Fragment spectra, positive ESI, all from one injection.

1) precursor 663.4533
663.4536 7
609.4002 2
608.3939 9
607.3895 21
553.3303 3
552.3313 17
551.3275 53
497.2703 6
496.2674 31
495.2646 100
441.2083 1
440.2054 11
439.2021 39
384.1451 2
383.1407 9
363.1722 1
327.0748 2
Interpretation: C42H63O4P, seen as [M+H]+. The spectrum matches Tris(2,4-di-tert-butylphenyl)phosphate, CC(C)(C)c1ccc(OP(=O)(Oc2ccc(C(C)(C)C)cc2C(C)(C)C)Oc2ccc(C(C)(C)C)cc2C(C)(C)C)c(C(C)(C)C)c1 (MSI level 2). Stereochemistry is not determined. Compound class: Organic acids and derivatives > Organic phosphoric acids and derivatives. tR 10.2 min.
Peak assignments: 383.1407 C22H24O4P+ | 551.3275 C34H48O4P+ | 663.4536 precursor

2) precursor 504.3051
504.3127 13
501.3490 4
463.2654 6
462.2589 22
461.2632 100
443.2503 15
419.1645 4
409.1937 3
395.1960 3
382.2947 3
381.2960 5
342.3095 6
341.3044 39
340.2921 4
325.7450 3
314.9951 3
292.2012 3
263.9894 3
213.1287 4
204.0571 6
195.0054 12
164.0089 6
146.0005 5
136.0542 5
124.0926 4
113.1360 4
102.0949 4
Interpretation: C23H48NO7P, [M+Na]+: LPE 18:0 or an isomer (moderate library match). Branching and the place of the chain on the backbone are not determined. Compound class: lysophosphatidylethanolamine. tR 6.5 min.
Peak assignments: 146.0005 C4H5NO3P+ | 164.0089 C2H8NNaO4P+ | 341.3044 C21H41O3+ | 461.2632 C21H43NaO7P+ loss of C2H5N | 504.3127 precursor

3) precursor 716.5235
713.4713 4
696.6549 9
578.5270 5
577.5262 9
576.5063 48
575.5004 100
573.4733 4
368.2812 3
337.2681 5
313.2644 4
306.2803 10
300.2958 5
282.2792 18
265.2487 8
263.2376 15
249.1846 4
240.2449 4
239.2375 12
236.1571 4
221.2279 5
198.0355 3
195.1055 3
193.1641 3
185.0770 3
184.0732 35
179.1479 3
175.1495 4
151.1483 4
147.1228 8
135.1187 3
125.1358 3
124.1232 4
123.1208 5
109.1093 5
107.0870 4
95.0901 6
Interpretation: Ion formula C39H75NO8P+; adduct and structure open. Likely class: Glycerophospholipids. tR 8.1 min.
Peak assignments: 107.0870 C8H11+ | 184.0732 C5H15NO4P+ | 221.2279 C16H29+ | 239.2375 C16H31O+ | 249.1846 C16H25O2+ | 263.2376 C18H31O+ | 282.2792 C18H36NO+ | 306.2803 C20H36NO+ | 577.5262 C37H69O4+

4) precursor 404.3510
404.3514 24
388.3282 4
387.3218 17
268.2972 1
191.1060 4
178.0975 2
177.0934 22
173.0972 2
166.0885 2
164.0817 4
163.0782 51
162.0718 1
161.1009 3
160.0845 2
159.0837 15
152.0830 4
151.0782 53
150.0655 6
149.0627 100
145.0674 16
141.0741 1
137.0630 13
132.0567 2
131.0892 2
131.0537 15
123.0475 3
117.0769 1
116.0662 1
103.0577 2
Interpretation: The ion is best explained as C26H46NO2+. tR 6.6 min.
Peak assignments: 177.0934 C11H13O2+ | 404.3514 precursor

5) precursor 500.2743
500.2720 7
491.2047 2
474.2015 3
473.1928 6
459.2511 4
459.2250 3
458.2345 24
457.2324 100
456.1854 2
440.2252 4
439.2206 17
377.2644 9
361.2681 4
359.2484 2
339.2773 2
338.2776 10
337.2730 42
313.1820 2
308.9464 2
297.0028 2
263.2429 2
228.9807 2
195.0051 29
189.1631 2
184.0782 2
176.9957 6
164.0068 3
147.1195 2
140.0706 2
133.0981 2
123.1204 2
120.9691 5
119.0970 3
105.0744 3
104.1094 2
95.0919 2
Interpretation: C23H44NNaO7P+; most likely C23H44NO7P as [M+Na]+. No structure assigned. Likely class: Glycerophospholipids. tR 5.8 min.
Peak assignments: 120.9691 C2H2O4P+ | 457.2324 C21H39NaO7P+ loss of C2H5N | 500.2720 precursor

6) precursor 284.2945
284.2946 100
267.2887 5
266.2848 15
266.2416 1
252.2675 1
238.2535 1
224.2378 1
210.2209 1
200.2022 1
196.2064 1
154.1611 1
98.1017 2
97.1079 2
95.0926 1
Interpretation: C18H38NO+; most likely C18H37NO as [M+H]+. No structure assigned. tR 8.4 min.
Candidates for C18H37NO [M+H]+, with the chance of each: N-octadecylidenehydroxylamine, CCCCCCCCCCCCCCCCCC=NO, p=32% | N-octadecan-2-ylidenehydroxylamine, CCCCCCCCCCCCCCCCC(C)=NO, p=13% | none of these, p=55%
Peak assignments: 154.1611 C10H20N+ | 196.2064 C13H26N+ loss of C5H12O | 200.2022 C12H26NO+ loss of C6H12 | 224.2378 C15H30N+ loss of C3H8O | 238.2535 C16H32N+ loss of C2H6O | 266.2848 C18H36N+ loss of H2O | 284.2946 precursor

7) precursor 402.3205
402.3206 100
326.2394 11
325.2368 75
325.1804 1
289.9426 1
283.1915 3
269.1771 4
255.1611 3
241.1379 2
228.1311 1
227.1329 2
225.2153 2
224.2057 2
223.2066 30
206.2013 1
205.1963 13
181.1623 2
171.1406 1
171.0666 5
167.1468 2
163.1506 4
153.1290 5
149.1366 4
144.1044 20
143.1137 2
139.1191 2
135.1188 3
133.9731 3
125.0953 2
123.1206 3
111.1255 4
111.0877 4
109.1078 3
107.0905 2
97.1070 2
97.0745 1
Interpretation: Ion formula C22H44NO5+; adduct and structure open. tR 4.6 min.
Peak assignments: 153.1290 C10H17O+ | 171.0666 C8H11O4+ | 205.1963 C15H25+ | 223.2066 C15H27O+ | 325.2368 C19H33O4+ loss of C3H11NO | 402.3206 precursor

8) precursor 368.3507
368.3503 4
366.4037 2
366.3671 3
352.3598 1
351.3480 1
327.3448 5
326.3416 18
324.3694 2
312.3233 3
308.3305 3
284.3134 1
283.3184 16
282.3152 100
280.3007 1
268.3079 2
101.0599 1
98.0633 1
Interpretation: Ion formula C23H46NO2+; adduct and structure open. tR 9.0 min.
Peak assignments: 282.3152 C19H40N+ loss of C4H6O2 | 326.3416 C21H44NO+ loss of C2H2O | 368.3503 precursor

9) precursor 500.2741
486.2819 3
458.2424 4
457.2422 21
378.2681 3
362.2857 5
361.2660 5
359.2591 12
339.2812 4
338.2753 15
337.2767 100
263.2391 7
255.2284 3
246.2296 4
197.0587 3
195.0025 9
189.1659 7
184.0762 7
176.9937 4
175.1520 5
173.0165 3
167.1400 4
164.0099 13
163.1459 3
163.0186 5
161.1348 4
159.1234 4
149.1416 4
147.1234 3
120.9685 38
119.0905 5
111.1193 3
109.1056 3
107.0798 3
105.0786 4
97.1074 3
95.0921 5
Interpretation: Ion formula C23H44NNaO7P+; adduct and structure open. Likely class: Glycerophospholipids. tR 5.7 min.
Peak assignments: 120.9685 C2H2O4P+ | 164.0099 C2H8NNaO4P+ | 184.0762 C12H10NO+ | 189.1659 C14H21+ | 195.0025 C3H9NaO6P+ | 263.2391 C18H31O+ | 337.2767 C21H37O3+ | 359.2591 C21H36NaO3+ | 362.2857 C19H41NO3P+

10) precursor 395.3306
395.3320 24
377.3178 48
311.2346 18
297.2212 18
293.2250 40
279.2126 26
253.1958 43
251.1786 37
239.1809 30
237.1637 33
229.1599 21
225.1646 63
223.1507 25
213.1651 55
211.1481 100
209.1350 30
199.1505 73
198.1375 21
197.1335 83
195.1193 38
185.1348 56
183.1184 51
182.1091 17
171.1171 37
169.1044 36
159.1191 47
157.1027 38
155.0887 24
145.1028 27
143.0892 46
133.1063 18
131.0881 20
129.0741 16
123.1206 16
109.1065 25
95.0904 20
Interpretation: Ion formula C28H43O+; adduct and structure open. Likely class: Steroids and steroid derivatives. tR 7.9 min.
Peak assignments: 145.1028 C11H13+ | 157.1027 C12H13+ | 171.1171 C13H15+ | 182.1091 C14H14+• | 183.1184 C14H15+ | 185.1348 C14H17+ | 195.1193 C15H15+ | 197.1335 C15H17+ | 199.1505 C15H19+ | 209.1350 C16H17+ | 211.1481 C16H19+ | 213.1651 C16H21+ | 223.1507 C17H19+ | 225.1646 C17H21+ | 229.1599 C16H21O+ | 237.1637 C18H21+ | 239.1809 C18H23+ | 253.1958 C19H25+ | 279.2126 C21H27+ | 297.2212 C21H29O+ loss of C7H14 | 395.3320 precursor

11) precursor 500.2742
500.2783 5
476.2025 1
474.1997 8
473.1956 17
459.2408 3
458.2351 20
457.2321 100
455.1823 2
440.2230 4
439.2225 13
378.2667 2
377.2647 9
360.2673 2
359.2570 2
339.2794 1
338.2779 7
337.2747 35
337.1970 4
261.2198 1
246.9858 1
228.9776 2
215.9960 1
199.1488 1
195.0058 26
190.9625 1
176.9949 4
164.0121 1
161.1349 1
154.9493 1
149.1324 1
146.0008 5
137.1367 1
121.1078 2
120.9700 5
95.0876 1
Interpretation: C23H44NNaO7P+; most likely C23H44NO7P as [M+Na]+. No structure assigned. tR 5.8 min.
Peak assignments: 120.9700 C2H2O4P+ | 146.0008 C4H5NO3P+ | 439.2225 C21H37NaO6P+ loss of C2H7NO | 457.2321 C21H39NaO7P+ loss of C2H5N | 500.2783 precursor

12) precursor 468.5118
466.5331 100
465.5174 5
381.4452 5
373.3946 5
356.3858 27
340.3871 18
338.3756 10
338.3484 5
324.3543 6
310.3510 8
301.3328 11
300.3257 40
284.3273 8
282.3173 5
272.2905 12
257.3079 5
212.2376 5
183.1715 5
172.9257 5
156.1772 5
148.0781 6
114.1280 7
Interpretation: Unknown. tR 11.7 min.

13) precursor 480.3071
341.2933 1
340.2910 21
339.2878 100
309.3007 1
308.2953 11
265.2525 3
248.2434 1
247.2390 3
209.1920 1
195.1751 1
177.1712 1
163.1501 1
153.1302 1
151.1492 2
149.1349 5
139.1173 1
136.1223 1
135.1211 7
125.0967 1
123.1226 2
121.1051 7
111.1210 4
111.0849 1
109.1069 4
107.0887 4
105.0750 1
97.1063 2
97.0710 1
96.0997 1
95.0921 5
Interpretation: [M+H]+ of LPE 18:1, C23H46NO7P (rule-based lipid annotation). tR 6.1 min.
Peak assignments: 308.2953 C20H38NO+

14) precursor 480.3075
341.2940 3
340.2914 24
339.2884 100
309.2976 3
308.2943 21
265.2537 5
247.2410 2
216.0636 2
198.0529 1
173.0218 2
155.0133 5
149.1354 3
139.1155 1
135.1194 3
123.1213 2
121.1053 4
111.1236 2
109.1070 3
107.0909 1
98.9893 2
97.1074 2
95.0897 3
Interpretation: LPE 18:1, C23H46NO7P, [M+H]+; lysophosphatidylethanolamine by its class-specific fragments. tR 6.1 min.
Peak assignments: 265.2537 C18H33O+ | 308.2943 C20H38NO+

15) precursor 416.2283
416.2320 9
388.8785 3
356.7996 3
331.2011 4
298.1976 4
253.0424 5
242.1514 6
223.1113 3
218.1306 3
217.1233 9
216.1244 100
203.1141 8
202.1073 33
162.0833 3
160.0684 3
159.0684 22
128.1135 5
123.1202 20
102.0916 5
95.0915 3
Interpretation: C20H34NO8+; most likely C20H33NO8 as [M+H]+. No structure assigned. tR 2.8 min.
Candidates for C20H33NO8 [M+H]+, with the chance of each: COC(=O)CCC(=O)OCCN1C(C)(C)CC(OC(=O)CCC(=O)O)CC1(C)C (in silico), p=17% | none of these, p=83%
Peak assignments: 102.0916 C5H12NO+ | 159.0684 C10H9NO+• | 202.1073 C9H16NO4+ | 216.1244 C10H18NO4+ | 217.1233 C14H17O2+ | 416.2320 precursor

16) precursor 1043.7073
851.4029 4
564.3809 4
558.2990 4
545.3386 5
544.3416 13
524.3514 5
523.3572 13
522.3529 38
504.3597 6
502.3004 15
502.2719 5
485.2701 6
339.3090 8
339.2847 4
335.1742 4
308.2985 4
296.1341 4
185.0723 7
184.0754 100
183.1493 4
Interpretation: Ion formula C52H105N2O14P2+; adduct and structure open. Likely class: Glycerophospholipids. tR 6.1 min.
Peak assignments: 308.2985 C20H38NO+

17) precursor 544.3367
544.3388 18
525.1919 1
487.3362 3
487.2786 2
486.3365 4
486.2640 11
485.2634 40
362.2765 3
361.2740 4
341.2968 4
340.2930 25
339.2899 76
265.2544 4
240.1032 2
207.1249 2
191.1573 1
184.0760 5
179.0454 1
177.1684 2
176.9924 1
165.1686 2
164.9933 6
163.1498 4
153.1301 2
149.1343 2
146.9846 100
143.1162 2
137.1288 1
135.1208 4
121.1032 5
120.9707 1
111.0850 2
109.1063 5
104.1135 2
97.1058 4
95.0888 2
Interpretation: C26H52NNaO7P+; most likely C26H52NO7P as [M+Na]+. No structure assigned. Likely class: Glycerophospholipids. tR 6.1 min.
Peak assignments: 146.9846 C4H4O4P+ | 164.9933 C2H7NaO5P+ | 184.0760 C12H10NO+ | 485.2634 C23H43NaO7P+ loss of C3H9N | 544.3388 precursor

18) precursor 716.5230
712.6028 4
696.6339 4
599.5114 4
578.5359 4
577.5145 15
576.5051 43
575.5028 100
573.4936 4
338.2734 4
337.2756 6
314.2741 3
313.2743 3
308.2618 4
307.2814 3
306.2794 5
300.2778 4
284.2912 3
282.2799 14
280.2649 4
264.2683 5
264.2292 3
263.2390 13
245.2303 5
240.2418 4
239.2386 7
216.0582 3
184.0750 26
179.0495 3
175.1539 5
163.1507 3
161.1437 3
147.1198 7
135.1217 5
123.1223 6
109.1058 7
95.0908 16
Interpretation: Ion formula C39H75NO8P+; adduct and structure open. Likely class: Glycerophospholipids. tR 8.2 min.
Peak assignments: 184.0750 C5H15NO4P+ | 239.2386 C16H31O+ | 263.2390 C18H31O+ | 264.2683 C18H34N+ | 282.2799 C18H36NO+ | 306.2794 C20H36NO+ | 308.2618 C19H34NO2+ | 337.2756 C21H37O3+ | 573.4936 C37H65O4+ | 575.5028 C37H67O4+

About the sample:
Sample origin: Trachymyrmex septentrionalis
Instrument: impact
Treatment: control (PBS)
Extract: dichloromethane-methanol 2:1
Material: ant
Dataset: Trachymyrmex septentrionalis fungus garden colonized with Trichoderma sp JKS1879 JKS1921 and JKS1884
